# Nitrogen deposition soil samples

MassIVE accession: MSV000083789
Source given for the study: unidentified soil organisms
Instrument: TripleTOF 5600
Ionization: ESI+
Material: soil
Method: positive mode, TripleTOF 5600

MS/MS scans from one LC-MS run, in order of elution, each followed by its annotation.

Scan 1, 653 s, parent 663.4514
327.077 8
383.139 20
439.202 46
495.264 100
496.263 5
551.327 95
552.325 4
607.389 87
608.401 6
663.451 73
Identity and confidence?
C42H63O4P, seen as [M+H]+. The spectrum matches Tris(2,4-di-tert-butylphenyl)phosphate, CC(C)(C)c1ccc(OP(=O)(Oc2ccc(C(C)(C)C)cc2C(C)(C)C)Oc2ccc(C(C)(C)C)cc2C(C)(C)C)c(C(C)(C)C)c1 (MSI level 2).
Fragment ions: 663.451: C42H64O4P+ (precursor) | 607.389: C38H56O4P+ loss of C4H8 | 551.327: C34H48O4P+ | 495.264: C30H40O4P+ | 439.202: C26H32O4P+ | 383.139: C22H24O4P+ | 327.077: C18H16O4P+

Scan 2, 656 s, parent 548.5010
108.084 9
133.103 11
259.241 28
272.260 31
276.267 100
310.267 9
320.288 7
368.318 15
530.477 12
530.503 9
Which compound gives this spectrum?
Ion formula C35H66NO3+; adduct and structure open.
Fragment ions: 368.318: C22H42NO3+ | 276.267: C19H34N+ | 272.260: C16H34NO2+ | 259.241: C19H31+ | 133.103: C10H13+

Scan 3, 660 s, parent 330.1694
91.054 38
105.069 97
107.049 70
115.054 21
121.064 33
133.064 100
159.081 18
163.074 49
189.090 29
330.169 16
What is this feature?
Tentative: 2,2`-{Methylenebis[(4,1-phenylene)oxymethylene]}bis(oxirane) (C19H20O4, [M+NH4]+), c1cc(OCC2CO2)ccc1Cc1ccc(OCC2CO2)cc1, or a close isomer.
Fragment ions: 330.169: C19H24NO4+ (precursor) | 189.090: C12H13O2+ | 163.074: C10H11O2+ | 159.081: C11H11O+ | 133.064: C9H9O+ | 121.064: C8H9O+ | 115.054: C9H7+ | 107.049: C7H7O+ | 91.054: C7H7+

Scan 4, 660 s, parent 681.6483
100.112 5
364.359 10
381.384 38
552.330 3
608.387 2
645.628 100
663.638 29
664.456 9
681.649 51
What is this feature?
C42H85N2O4+; most likely C42H84N2O4 as [M+H]+. No structure assigned.
Fragment ions: 681.649: C42H85N2O4+ (precursor) | 663.638: C42H83N2O3+ loss of H2O | 645.628: C42H81N2O2+ loss of 2 H2O | 381.384: C24H49N2O+ | 364.359: C24H46NO+ | 100.112: C6H14N+
Structure candidates for C42H84N2O4 [M+H]+, most likely first: CCCCCCC(O)CCCCCCCCCCC(=O)NCCCCCCNC(=O)CCCCCCCCCCC(O)CCCCCC 30% | CCCCCCCCC(O)CCCCCCCCC(=O)NCCCCCCNC(=O)CCCCCCCCC(O)CCCCCCCC 5% | other 65%

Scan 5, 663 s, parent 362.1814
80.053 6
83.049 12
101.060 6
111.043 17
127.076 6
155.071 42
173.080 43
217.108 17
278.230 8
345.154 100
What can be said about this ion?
C16H28NO8+; most likely C16H24O8 as [M+NH4]+. No structure assigned.
Fragment ions: 345.154: C16H25O8+ loss of NH3 | 217.108: C10H17O5+ | 173.080: C8H13O4+ | 155.071: C8H11O3+ | 127.076: C7H11O2+ | 111.043: C6H7O2+ | 101.060: C5H9O2+ | 83.049: C5H7O+
Structure candidates for C16H24O8 [M+NH4]+, most likely first: 1,4,11,14-tetraoxacycloicosane-5,10,15,20-tetrone, O=C1CCCCC(=O)OCCOC(=O)CCCCC(=O)OCCO1 33% | 1,6,11,16-tetraoxacycloicosane-2,5,12,15-tetrone, O=C1CCC(=O)OCCCCOC(=O)CCC(=O)OCCCCO1 3% | other 64%

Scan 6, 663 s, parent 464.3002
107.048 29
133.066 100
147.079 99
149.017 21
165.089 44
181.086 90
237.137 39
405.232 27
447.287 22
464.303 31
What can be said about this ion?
Ion formula C26H42NO6+; adduct and structure open.
Fragment ions: 464.303: C26H42NO6+ (precursor) | 181.086: C10H13O3+ | 133.066: C9H9O+ | 107.048: C7H7O+

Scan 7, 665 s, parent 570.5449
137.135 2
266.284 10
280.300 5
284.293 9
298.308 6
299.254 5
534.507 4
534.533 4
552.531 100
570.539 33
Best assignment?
C35H72NO4+; most likely C35H71NO4 as [M+H]+. No structure assigned.
Fragment ions: 552.531: C35H70NO3+ loss of H2O | 298.308: C19H40NO+ | 284.293: C18H38NO+ | 280.300: C19H38N+ | 266.284: C18H36N+

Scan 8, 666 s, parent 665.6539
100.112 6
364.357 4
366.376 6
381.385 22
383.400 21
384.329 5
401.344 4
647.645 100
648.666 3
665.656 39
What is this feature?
C42H85N2O3+; most likely C42H84N2O3 as [M+H]+. No structure assigned.
Fragment ions: 665.656: C42H85N2O3+ (precursor) | 647.645: C42H83N2O2+ loss of H2O | 383.400: C24H51N2O+ | 381.385: C24H49N2O+ | 366.376: C24H48NO+ | 364.357: C24H46NO+ | 100.112: C6H14N+
Structure candidates for C42H84N2O3 [M+H]+, most likely first: CCCCCCCCCCCCCCCCCC(=O)NCCCCCCNC(=O)CCCCCCCCCCC(O)CCCCCC (in silico) 16% | CCCCCCCCCCCCCCCCCC(=O)NCCCCCCNC(=O)CC(O)CCCCCCCCCCCCCCC (in silico) 4% | other 80%

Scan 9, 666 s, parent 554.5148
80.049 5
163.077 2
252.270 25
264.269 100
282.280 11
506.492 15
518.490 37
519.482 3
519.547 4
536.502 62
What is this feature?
C34H68NO4+; most likely C34H67NO4 as [M+H]+. No structure assigned.
Fragment ions: 536.502: C34H66NO3+ loss of H2O | 518.490: C34H64NO2+ loss of 2 H2O | 506.492: C33H64NO2+ loss of CH4O2 | 282.280: C18H36NO+ | 264.269: C18H34N+ | 252.270: C17H34N+ | 80.049: C5H6N+

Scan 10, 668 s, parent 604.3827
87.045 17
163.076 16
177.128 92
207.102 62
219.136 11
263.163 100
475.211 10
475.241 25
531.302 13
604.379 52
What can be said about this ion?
Cc1cc(CCC(=O)OCCOCCOCCOC(=O)CCc2cc(C)c(O)c(C(C)(C)C)c2)cc(C(C)(C)C)c1O or a close isomer (C34H50O8, [M+NH4]+).
Fragment ions: 604.379: C34H54NO8+ (precursor) | 263.163: C16H23O3+ | 219.136: C14H19O2+ | 207.102: C12H15O3+ | 177.128: C12H17O+ | 163.076: C10H11O2+ | 87.045: C4H7O2+
Structure candidates for C34H50O8 [M+NH4]+, most likely first: Cc1cc(CCC(=O)OCCOCCOCCOC(=O)CCc2cc(C)c(O)c(C(C)(C)C)c2)cc(C(C)(C)C)c1O 41% | other 59%

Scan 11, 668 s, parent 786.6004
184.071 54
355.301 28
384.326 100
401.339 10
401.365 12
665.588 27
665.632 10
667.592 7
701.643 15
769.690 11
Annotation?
phosphatidylcholine; PC 36:2; C44H84NO8P; [M+H]+. Only the total of carbons and double bonds is known.
Fragment ions: 665.588: C38H82O6P+ | 401.365: C24H49O4+ | 401.339: C27H45O2+ | 384.326: C26H42NO+ | 355.301: C25H39O+

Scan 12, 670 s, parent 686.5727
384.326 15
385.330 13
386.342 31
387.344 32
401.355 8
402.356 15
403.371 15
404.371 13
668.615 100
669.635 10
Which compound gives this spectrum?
Unknown.

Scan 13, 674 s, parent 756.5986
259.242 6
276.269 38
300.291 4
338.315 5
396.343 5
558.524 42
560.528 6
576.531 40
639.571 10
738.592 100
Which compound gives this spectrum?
C43H82NO9+; most likely C43H81NO9 as [M+H]+. No structure assigned.
Fragment ions: 738.592: C43H80NO8+ loss of H2O | 576.531: C37H70NO3+ | 558.524: C37H68NO2+ | 276.269: C19H34N+ | 259.242: C19H31+

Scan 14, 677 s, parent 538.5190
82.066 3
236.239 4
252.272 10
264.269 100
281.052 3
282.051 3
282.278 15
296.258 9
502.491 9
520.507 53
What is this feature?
Head-group and chain ions give ceramide: Cer 18:1;O2/16:0, C34H67NO3, [M+H]+.
Fragment ions: 520.507: C34H66NO2+ loss of H2O | 296.258: C18H34NO2+ | 282.278: C18H36NO+ | 264.269: C18H34N+

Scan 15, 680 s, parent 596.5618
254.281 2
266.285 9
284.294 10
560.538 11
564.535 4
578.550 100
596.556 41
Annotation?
C37H74NO4+; most likely C37H73NO4 as [M+H]+. No structure assigned.
Fragment ions: 596.556: C37H74NO4+ (precursor) | 578.550: C37H72NO3+ loss of H2O | 564.535: C36H70NO3+ loss of CH4O | 560.538: C37H70NO2+ loss of 2 H2O | 284.294: C18H38NO+ | 266.285: C18H36N+

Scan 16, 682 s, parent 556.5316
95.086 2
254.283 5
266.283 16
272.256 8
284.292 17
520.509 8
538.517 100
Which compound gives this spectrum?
Ion formula C34H70NO4+; adduct and structure open.
Fragment ions: 538.517: C34H68NO3+ loss of H2O | 520.509: C34H66NO2+ loss of 2 H2O | 266.283: C18H36N+ | 254.283: C17H36N+

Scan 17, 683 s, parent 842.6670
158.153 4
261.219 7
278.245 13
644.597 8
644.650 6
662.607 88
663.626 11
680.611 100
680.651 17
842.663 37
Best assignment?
C48H92NO10+; most likely C48H91NO10 as [M+H]+. No structure assigned.
Fragment ions: 680.651: C43H86NO4+ | 663.626: C43H83O4+ | 662.607: C42H80NO4+ | 644.597: C42H78NO3+ | 261.219: C18H29O+ | 158.153: C9H20NO+

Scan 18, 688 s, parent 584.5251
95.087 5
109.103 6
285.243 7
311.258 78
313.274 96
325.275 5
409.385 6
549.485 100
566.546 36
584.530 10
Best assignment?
Fragments are those of a diacylglycerol. Mass fits DG 16:0_16:1, C35H66O5, as [M+NH4]+.
Fragment ions: 584.530: C35H70NO5+ (precursor) | 549.485: C35H65O4+ loss of H2O + NH3 | 325.275: C20H37O3+ | 313.274: C19H37O3+ | 311.258: C19H35O3+ | 285.243: C17H33O3+ | 95.087: C7H11+

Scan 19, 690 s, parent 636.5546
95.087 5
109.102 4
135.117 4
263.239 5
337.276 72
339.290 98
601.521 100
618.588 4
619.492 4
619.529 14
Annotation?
DG 18:1_18:2, C39H70O5, [M+NH4]+; diacylglycerol by its class-specific fragments.
Fragment ions: 619.529: C39H71O5+ loss of NH3 | 601.521: C39H69O4+ loss of H2O + NH3 | 339.290: C21H39O3+ | 337.276: C21H37O3+ | 263.239: C18H31O+ | 95.087: C7H11+

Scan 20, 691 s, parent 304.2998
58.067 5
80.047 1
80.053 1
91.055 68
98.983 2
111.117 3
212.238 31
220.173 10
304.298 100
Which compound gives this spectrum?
Ion formula C21H38N+; adduct and structure open. May be an in-source fragment.
Fragment ions: 304.298: C21H38N+ (precursor) | 212.238: C14H30N+ loss of C7H8 | 91.055: C7H7+

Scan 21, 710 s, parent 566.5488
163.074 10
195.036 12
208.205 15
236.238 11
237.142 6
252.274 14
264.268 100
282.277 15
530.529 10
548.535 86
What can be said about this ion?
Fragments are those of a ceramide. Mass fits Cer 18:1;O2/18:0, C36H71NO3, as [M+H]+.
Fragment ions: 530.529: C36H68NO+ loss of 2 H2O | 264.268: C18H34N+ | 236.238: C16H30N+ | 208.205: C14H26N+

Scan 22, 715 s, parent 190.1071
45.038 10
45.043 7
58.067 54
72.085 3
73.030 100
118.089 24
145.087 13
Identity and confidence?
Ion formula C8H16NO4+; adduct and structure open. Likely class: Carboxylic acids and derivatives.
Fragment ions: 145.087: C7H13O3+ loss of CH3NO | 73.030: C3H5O2+

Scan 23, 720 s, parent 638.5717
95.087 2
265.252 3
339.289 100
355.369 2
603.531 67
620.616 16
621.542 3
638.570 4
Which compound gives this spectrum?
Lipid: DG 18:1_18:1 (C39H72O5, [M+NH4]+).
Fragment ions: 638.570: C39H76NO5+ (precursor) | 603.531: C39H71O4+ loss of H2O + NH3 | 339.289: C21H39O3+

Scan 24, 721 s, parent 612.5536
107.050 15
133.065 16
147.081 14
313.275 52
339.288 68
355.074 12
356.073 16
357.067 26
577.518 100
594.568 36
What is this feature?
Level 3: DG 16:0_18:1 | C37H70O5 | [M+NH4]+.
Fragment ions: 577.518: C37H69O4+ loss of H2O + NH3 | 339.288: C21H39O3+ | 313.275: C19H37O3+ | 147.081: C10H11O+ | 133.065: C9H9O+ | 107.050: C7H7O+

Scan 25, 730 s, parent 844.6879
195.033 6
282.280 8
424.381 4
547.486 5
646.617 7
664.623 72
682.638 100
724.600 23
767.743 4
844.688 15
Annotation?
C48H94NO10+; most likely C48H93NO10 as [M+H]+. No structure assigned.
Fragment ions: 844.688: C48H94NO10+ (precursor) | 682.638: C42H84NO5+ | 664.623: C42H82NO4+ | 646.617: C42H80NO3+ | 282.280: C18H36NO+

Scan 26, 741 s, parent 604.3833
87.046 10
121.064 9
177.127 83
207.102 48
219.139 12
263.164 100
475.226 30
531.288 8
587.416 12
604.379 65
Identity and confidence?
Cc1cc(CCC(=O)OCCOCCOCCOC(=O)CCc2cc(C)c(O)c(C(C)(C)C)c2)cc(C(C)(C)C)c1O or a close isomer (C34H50O8, [M+NH4]+).
Fragment ions: 604.379: C34H54NO8+ (precursor) | 263.164: C16H23O3+ | 219.139: C14H19O2+ | 207.102: C12H15O3+ | 177.127: C12H17O+ | 121.064: C8H9O+
Structure candidates for C34H50O8 [M+NH4]+, most likely first: Cc1cc(CCC(=O)OCCOCCOCCOC(=O)CCc2cc(C)c(O)c(C(C)(C)C)c2)cc(C(C)(C)C)c1O 40% | Cc1cc(O)c(C(C)(C)C)cc1CCC(=O)OCCOCCOCCOC(=O)CCc1cc(C(C)(C)C)c(O)cc1C 5% | other 55%
